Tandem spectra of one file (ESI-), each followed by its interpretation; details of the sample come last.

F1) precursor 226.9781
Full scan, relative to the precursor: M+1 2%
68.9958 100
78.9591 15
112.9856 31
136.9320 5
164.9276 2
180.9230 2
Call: Composition C4HF6O4-; not identified further. Class: Carboxylic acids and derivatives. Eluted at 0.1 min. CE 60.
Fragment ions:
68.9958 = CF3-
112.9856 = C2F3O2-

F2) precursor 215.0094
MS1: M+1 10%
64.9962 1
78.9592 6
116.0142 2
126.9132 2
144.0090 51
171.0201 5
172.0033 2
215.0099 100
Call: Likely formula C10H4N2O4 ([M-H]-, ion C10H3N2O4-). Eluted at 0.1 min. CE 60.
Candidates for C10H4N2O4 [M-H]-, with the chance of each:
pyrrolo[3,4-f]isoindole-1,3,5,7-tetrone, O=c1[nH]c(=O)c2cc3c(=O)[nH]c(=O)c3cc12 (0.49)
pyrrolo[3,4-e]isoindole-1,3,6,8-tetrone, O=c1[nH]c(=O)c2c1ccc1c(=O)[nH]c(=O)c12 (0.11)
3,5-diiminofuro[3,4-f][2]benzofuran-1,7-dione, N=c1oc(=O)c2cc3c(=O)oc(=N)c3cc12 (0.04)
not listed (0.36)

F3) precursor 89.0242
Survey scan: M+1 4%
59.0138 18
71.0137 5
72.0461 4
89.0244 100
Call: Composition C3H5O3-; not identified further. Possibly formed in the source. Eluted at 0.1 min. CE 60.
Fragment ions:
59.0138 = C2H3O2- (CH2O lost)
71.0137 = C3H3O2- (H2O lost)
89.0244 = C3H5O3- (precursor)

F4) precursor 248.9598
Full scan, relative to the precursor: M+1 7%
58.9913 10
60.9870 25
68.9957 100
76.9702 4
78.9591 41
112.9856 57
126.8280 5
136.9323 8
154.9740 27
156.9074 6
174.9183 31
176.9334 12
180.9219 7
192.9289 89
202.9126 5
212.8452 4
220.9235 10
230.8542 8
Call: Composition C4F6NaO4-; not identified further. Another ion of the same compound would help confirm this. Eluted at 0.1 min. CE 60.
Fragment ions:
68.9957 = CF3-
112.9856 = C2F3O2-
154.9740 = C2F4NaO2- (C2F2O2 lost)

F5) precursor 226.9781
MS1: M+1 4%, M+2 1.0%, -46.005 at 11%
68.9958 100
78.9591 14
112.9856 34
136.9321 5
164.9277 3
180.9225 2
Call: Composition C4HF6O4-; not identified further. Class: Carboxylic acids and derivatives. Eluted at 0.2 min. CE 60.
Fragment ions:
68.9958 = CF3-
112.9856 = C2F3O2-

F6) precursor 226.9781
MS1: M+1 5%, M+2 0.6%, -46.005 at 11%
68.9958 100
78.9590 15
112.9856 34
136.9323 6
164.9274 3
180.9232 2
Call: Composition C4HF6O4-; not identified further. Class: Carboxylic acids and derivatives. Eluted at 0.4 min. CE 60.
Fragment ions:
68.9958 = CF3-
112.9856 = C2F3O2-

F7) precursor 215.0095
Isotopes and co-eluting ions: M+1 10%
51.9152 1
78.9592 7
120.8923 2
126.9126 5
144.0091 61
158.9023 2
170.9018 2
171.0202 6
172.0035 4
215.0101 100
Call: Likely formula C10H4N2O4 ([M-H]-, ion C10H3N2O4-). Eluted at 0.4 min. CE 60.
Candidates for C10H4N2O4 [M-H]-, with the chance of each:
pyrrolo[3,4-f]isoindole-1,3,5,7-tetrone, O=c1[nH]c(=O)c2cc3c(=O)[nH]c(=O)c3cc12 (0.49)
pyrrolo[3,4-e]isoindole-1,3,6,8-tetrone, O=c1[nH]c(=O)c2c1ccc1c(=O)[nH]c(=O)c12 (0.11)
3,5-diiminofuro[3,4-f][2]benzofuran-1,7-dione, N=c1oc(=O)c2cc3c(=O)oc(=N)c3cc12 (0.04)
not listed (0.36)

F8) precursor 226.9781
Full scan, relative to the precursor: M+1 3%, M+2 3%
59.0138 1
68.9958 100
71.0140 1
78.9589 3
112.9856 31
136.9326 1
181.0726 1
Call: Composition C4HF6O4-; not identified further. Class: Carboxylic acids and derivatives. Eluted at 0.6 min. CE 60.
Fragment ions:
68.9958 = CF3-
112.9856 = C2F3O2-

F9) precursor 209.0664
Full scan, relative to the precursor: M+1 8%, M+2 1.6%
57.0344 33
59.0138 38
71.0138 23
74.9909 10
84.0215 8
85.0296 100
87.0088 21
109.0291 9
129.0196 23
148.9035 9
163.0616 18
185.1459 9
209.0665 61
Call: Composition C7H13O7-; not identified further. Class: Organooxygen compounds. Eluted at 0.6 min. CE 60.
Fragment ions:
57.0344 = C3H5O-
59.0138 = C2H3O2-
71.0138 = C3H3O2-
85.0296 = C4H5O2-
87.0088 = C3H3O3-
109.0291 = C6H5O2-
129.0196 = C5H5O4- (C2H8O3 lost)
163.0616 = C6H11O5- (CH2O2 lost)
209.0665 = C7H13O7- (precursor)

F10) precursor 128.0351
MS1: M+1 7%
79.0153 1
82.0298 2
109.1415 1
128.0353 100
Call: Composition C5H6NO3-; not identified further. Eluted at 0.6 min. CE 60.
Fragment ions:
82.0298 = C4H4NO- (CH2O2 lost)
128.0353 = C5H6NO3- (precursor)

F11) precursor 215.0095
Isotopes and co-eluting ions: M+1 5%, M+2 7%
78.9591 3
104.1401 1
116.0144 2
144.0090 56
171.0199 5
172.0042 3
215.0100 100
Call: Likely formula C10H4N2O4 ([M-H]-, ion C10H3N2O4-). Eluted at 0.6 min. CE 60.
Candidates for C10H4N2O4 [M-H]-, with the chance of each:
pyrrolo[3,4-f]isoindole-1,3,5,7-tetrone, O=c1[nH]c(=O)c2cc3c(=O)[nH]c(=O)c3cc12 (0.49)
pyrrolo[3,4-e]isoindole-1,3,6,8-tetrone, O=c1[nH]c(=O)c2c1ccc1c(=O)[nH]c(=O)c12 (0.11)
3,5-diiminofuro[3,4-f][2]benzofuran-1,7-dione, N=c1oc(=O)c2cc3c(=O)oc(=N)c3cc12 (0.04)
not listed (0.36)

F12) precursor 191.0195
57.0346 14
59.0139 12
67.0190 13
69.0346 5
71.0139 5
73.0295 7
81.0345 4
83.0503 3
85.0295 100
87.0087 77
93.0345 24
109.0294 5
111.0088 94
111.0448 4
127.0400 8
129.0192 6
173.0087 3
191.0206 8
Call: Putatively Citric acid (C6H8O7, [M-H]-): O=C(O)CC(O)(CC(=O)O)C(=O)O. Compound class: Organic acids and derivatives > Carboxylic acids and derivatives. Eluted at 0.6 min. CE 60.
Fragment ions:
57.0346 = C3H5O-
59.0139 = C2H3O2- acetate or sugar cross-ring ion
67.0190 = C4H3O-
85.0295 = C4H5O2-
87.0087 = C3H3O3-
111.0088 = C5H3O3- (CH4O4 lost)
129.0192 = C5H5O4- (CH2O3 lost)
191.0206 = C6H7O7- (precursor)

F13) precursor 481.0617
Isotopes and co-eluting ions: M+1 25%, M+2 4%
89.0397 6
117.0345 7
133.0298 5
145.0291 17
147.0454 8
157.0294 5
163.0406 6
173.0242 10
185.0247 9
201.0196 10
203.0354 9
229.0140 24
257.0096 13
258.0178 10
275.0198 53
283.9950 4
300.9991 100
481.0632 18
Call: Likely formula C20H18O14 ([M-H]-, ion C20H17O14-). Class: Tannins. Eluted at 0.7 min. CE 60.
Fragment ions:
89.0397 = C7H5-
117.0345 = C8H5O-
133.0298 = C8H5O2-
145.0291 = C9H5O2-
147.0454 = C9H7O2-
163.0406 = C9H7O3-
203.0354 = C11H7O4-
275.0198 = C13H7O7-
481.0632 = C20H17O14- (precursor)

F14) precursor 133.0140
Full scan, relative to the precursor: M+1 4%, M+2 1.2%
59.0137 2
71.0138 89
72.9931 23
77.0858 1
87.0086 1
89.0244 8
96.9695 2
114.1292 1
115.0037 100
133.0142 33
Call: Composition C4H5O5-; not identified further. Class: Hydroxy acids and derivatives. Eluted at 0.7 min. CE 60.
Fragment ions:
71.0138 = C3H3O2- (CH2O3 lost)
72.9931 = C2HO3- (C2H4O2 lost)
89.0244 = C3H5O3- (CO2 lost)
115.0037 = C4H3O4- (H2O lost)
133.0142 = C4H5O5- (precursor)

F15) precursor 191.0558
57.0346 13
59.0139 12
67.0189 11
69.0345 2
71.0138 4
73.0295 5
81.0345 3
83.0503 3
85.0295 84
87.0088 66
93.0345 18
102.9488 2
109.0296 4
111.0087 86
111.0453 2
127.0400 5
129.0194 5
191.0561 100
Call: Composition C7H11O6-; not identified further. Class: Organooxygen compounds. Possibly formed in the source. Eluted at 0.7 min. CE 60.
Fragment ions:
57.0346 = C3H5O-
59.0139 = C2H3O2-
67.0189 = C4H3O-
71.0138 = C3H3O2-
73.0295 = C3H5O2-
85.0295 = C4H5O2-
87.0088 = C3H3O3-
93.0345 = C6H5O- (CH6O5 lost)
109.0296 = C6H5O2- (CH6O4 lost)
111.0087 = C5H3O3- (C2H8O3 lost)
127.0400 = C6H7O3- (CH2O2 + H2O lost)
129.0194 = C5H5O4- (C2H6O2 lost)
191.0561 = C7H11O6- (precursor)

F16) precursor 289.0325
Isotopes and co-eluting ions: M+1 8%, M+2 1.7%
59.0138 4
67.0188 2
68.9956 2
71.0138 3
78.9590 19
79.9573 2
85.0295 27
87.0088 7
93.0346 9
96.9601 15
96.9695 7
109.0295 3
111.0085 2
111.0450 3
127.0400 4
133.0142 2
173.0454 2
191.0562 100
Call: Likely formula C7H15O10P ([M-H]-, ion C7H14O10P-). Eluted at 0.7 min. CE 60.
Fragment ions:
59.0138 = C2H3O2-
78.9590 = O3P-
85.0295 = C4H5O2-
87.0088 = C3H3O3-
93.0346 = C6H5O-
96.9695 = H2O4P-
127.0400 = C6H7O3-
191.0562 = C7H11O6- (H3PO4 lost)
Candidates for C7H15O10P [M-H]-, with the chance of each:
O=C(O)C(O)CC(O)C(O)C(O)COP(=O)(O)O (in silico) (0.07)
CC(O)(C(=O)O)C(O)C(O)C(O)COP(=O)(O)O (in silico) (0.05)
not listed (0.88)

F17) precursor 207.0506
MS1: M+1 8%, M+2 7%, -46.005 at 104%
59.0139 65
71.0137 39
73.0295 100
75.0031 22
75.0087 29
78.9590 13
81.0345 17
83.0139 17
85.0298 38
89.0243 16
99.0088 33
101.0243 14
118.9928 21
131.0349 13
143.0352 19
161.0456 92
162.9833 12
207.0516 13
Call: Level 3: related to the [M+HCOO]- ion of Ribono-1,4-lactone, O=C1OC(CO)C(O)C1O, with +CH2 (+14.0157 Da). So [M+HCOO]- of C6H10O5. The formula is firmer than the structure. Eluted at 0.7 min. CE 60.
Fragment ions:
59.0139 = C2H3O2-
71.0137 = C3H3O2-
73.0295 = C3H5O2-
75.0087 = C2H3O3-
81.0345 = C5H5O-
83.0139 = C4H3O2-
85.0298 = C4H5O2-
89.0243 = C3H5O3-
99.0088 = C4H3O3-
101.0243 = C4H5O3-
143.0352 = C6H7O4- (CH2O2 + H2O lost)
161.0456 = C6H9O5- (CH2O2 lost)
207.0516 = C7H11O7- (precursor)

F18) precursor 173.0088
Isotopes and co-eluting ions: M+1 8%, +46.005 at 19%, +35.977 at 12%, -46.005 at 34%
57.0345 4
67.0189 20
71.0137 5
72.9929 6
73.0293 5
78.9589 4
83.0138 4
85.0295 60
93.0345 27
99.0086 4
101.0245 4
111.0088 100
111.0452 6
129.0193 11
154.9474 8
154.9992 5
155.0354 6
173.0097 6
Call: Composition C6H5O6-; not identified further. Class: Carboxylic acids and derivatives. Eluted at 0.7 min. CE 60.
Fragment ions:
57.0345 = C3H5O-
67.0189 = C4H3O-
71.0137 = C3H3O2-
72.9929 = C2HO3-
73.0293 = C3H5O2- (C3O4 lost)
83.0138 = C4H3O2- (C2H2O4 lost)
85.0295 = C4H5O2- (C2O4 lost)
99.0086 = C4H3O3- (C2H2O3 lost)
101.0245 = C4H5O3- (C2O3 lost)
111.0088 = C5H3O3- (CH2O3 lost)
129.0193 = C5H5O4- (CO2 lost)
173.0097 = C6H5O6- (precursor)

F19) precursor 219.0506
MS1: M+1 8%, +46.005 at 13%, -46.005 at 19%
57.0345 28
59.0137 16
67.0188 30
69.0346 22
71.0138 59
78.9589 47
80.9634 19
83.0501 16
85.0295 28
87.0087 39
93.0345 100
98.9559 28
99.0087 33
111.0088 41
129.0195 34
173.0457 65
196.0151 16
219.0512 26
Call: Composition C8H11O7-; not identified further. Eluted at 0.7 min. CE 60.
Fragment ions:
57.0345 = C3H5O-
59.0137 = C2H3O2-
67.0188 = C4H3O-
69.0346 = C4H5O-
71.0138 = C3H3O2-
83.0501 = C5H7O-
85.0295 = C4H5O2-
87.0087 = C3H3O3-
93.0345 = C6H5O-
99.0087 = C4H3O3-
111.0088 = C5H3O3-
129.0195 = C5H5O4- (C3H6O3 lost)
173.0457 = C7H9O5- (CH2O2 lost)
219.0512 = C8H11O7- (precursor)

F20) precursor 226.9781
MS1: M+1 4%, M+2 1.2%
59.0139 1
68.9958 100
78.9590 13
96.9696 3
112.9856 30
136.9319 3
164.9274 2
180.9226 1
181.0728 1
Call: Composition C4HF6O4-; not identified further. Class: Carboxylic acids and derivatives. Eluted at 0.7 min. CE 60.
Fragment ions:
68.9958 = CF3-
112.9856 = C2F3O2-

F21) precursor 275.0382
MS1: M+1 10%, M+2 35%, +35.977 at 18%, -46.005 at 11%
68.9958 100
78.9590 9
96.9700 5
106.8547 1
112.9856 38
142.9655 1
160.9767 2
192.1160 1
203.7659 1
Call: Composition C8H12NaO9-; not identified further. Another ion of the same compound would help confirm this. Eluted at 0.7 min. CE 60.
Fragment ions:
68.9958 = CH2NaO2-
112.9856 = C2H2NaO4-

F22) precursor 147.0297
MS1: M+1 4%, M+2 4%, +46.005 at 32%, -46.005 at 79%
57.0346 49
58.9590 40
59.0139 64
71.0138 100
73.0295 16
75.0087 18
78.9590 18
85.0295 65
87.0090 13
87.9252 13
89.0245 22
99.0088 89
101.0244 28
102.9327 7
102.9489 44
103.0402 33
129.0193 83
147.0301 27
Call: Composition C5H7O5-; not identified further. Possibly formed in the source. Eluted at 0.8 min. CE 60.
Fragment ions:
57.0346 = C3H5O- (C2H2O4 lost)
59.0139 = C2H3O2- (C3H4O3 lost)
71.0138 = C3H3O2- (C2H4O3 lost)
73.0295 = C3H5O2- (C2H2O3 lost)
75.0087 = C2H3O3- (C3H4O2 lost)
85.0295 = C4H5O2- (CH2O3 lost)
87.0090 = C3H3O3- (C2H4O2 lost)
89.0245 = C3H5O3- (C2H2O2 lost)
99.0088 = C4H3O3- (CH4O2 lost)
101.0244 = C4H5O3- (CH2O2 lost)
103.0402 = C4H7O3- (CO2 lost)
129.0193 = C5H5O4- (H2O lost)
147.0301 = C5H7O5- (precursor)

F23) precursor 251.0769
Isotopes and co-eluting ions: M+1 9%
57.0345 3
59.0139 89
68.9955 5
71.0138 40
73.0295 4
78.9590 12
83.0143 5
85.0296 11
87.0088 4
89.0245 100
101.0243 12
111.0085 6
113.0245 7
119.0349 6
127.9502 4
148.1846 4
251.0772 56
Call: Composition C9H15O8-; not identified further. Eluted at 0.8 min. CE 60.
Fragment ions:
59.0139 = C2H3O2-
71.0138 = C3H3O2-
73.0295 = C3H5O2-
83.0143 = C4H3O2-
85.0296 = C4H5O2-
89.0245 = C3H5O3-
101.0243 = C4H5O3-
111.0085 = C5H3O3-
113.0245 = C5H5O3-
119.0349 = C4H7O4-
251.0772 = C9H15O8- (precursor)

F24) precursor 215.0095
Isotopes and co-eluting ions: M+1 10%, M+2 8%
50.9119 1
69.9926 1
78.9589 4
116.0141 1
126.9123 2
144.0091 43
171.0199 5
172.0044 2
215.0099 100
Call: Likely formula C10H4N2O4 ([M-H]-, ion C10H3N2O4-). Eluted at 0.8 min. CE 60.
Candidates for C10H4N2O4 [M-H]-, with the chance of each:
pyrrolo[3,4-f]isoindole-1,3,5,7-tetrone, O=c1[nH]c(=O)c2cc3c(=O)[nH]c(=O)c3cc12 (0.49)
pyrrolo[3,4-e]isoindole-1,3,6,8-tetrone, O=c1[nH]c(=O)c2c1ccc1c(=O)[nH]c(=O)c12 (0.11)
3,5-diiminofuro[3,4-f][2]benzofuran-1,7-dione, N=c1oc(=O)c2cc3c(=O)oc(=N)c3cc12 (0.04)
not listed (0.36)

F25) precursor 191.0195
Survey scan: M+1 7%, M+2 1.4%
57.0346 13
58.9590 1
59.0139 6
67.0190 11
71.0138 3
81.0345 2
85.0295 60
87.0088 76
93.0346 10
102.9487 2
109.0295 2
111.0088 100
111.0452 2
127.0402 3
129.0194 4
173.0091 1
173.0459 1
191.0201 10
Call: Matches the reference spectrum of Citric acid. Formula C6H8O7, ion [M-H]-, structure O=C(O)CC(O)(CC(=O)O)C(=O)O. Compound class: Organic acids and derivatives > Carboxylic acids and derivatives. Eluted at 0.8 min. CE 60.
Fragment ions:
57.0346 = C3H5O-
59.0139 = C2H3O2- acetate or sugar cross-ring ion
67.0190 = C4H3O-
85.0295 = C4H5O2-
87.0088 = C3H3O3-
111.0088 = C5H3O3- (CH4O4 lost)
129.0194 = C5H5O4- (CH2O3 lost)
191.0201 = C6H7O7- (precursor)

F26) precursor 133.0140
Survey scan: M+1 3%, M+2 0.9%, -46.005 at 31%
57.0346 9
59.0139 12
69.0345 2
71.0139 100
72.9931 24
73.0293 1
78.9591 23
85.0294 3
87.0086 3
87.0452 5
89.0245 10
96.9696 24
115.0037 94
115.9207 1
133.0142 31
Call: Malic acid, C4H6O5, [M-H]-, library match (level 2). SMILES O=C(O)CC(O)C(=O)O. Belongs to Organic acids and derivatives / Hydroxy acids and derivatives. Eluted at 0.8 min. CE 60.
Fragment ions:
59.0139 = C2H3O2- acetate or sugar cross-ring ion
71.0139 = C3H3O2- (CH2O3 lost)
72.9931 = C2HO3- (C2H4O2 lost)
87.0086 = C3H3O3- (CH2O2 lost)
89.0245 = C3H5O3- (CO2 lost)
115.0037 = C4H3O4- (H2O lost)
133.0142 = C4H5O5- (precursor)

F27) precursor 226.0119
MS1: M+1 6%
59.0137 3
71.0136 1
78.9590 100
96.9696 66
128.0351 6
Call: Likely formula C5H10NO7P ([M-H]-, ion C5H9NO7P-). Class: Carboxylic acids and derivatives. Eluted at 0.8 min. CE 60.
Fragment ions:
78.9590 = O3P-
96.9696 = H2O4P-
128.0351 = C5H6NO3- (H3PO4 lost)
Candidates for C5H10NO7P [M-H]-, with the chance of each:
gamma-Glutamyl phosphate, NC(CCC(=O)OP(=O)(O)O)C(=O)O (0.29)
not listed (0.71)

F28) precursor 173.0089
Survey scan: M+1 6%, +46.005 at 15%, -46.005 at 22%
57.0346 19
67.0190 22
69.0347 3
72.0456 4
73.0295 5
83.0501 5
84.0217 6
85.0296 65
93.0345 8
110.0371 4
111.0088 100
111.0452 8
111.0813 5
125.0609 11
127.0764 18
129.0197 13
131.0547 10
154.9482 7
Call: Composition C6H5O6-; not identified further. Class: Carboxylic acids and derivatives. Eluted at 0.9 min. CE 60.
Fragment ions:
57.0346 = C3H5O-
67.0190 = C4H3O-
73.0295 = C3H5O2- (C3O4 lost)
85.0296 = C4H5O2- (C2O4 lost)
111.0088 = C5H3O3- (CH2O3 lost)
129.0197 = C5H5O4- (CO2 lost)

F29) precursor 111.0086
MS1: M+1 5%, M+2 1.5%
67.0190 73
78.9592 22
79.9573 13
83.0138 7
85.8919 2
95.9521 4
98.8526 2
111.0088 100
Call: Composition C5H3O3-; not identified further. Possibly formed in the source. Eluted at 0.9 min. CE 60.
Fragment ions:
67.0190 = C4H3O- (CO2 lost)
83.0138 = C4H3O2- (CO lost)
111.0088 = C5H3O3- (precursor)

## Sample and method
MS platform: Thermo Q Exactive Orbitrap
Preparation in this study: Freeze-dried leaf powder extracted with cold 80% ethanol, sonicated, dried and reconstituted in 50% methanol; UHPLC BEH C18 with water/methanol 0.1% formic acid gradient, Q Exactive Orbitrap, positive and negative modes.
Sample: method: negative mode; run type: pooled QC; chromatography: Reversed phase; ACQUITY UPLC BEH C18 (100 x 2.1mm,1.7um); material: Plant
Study: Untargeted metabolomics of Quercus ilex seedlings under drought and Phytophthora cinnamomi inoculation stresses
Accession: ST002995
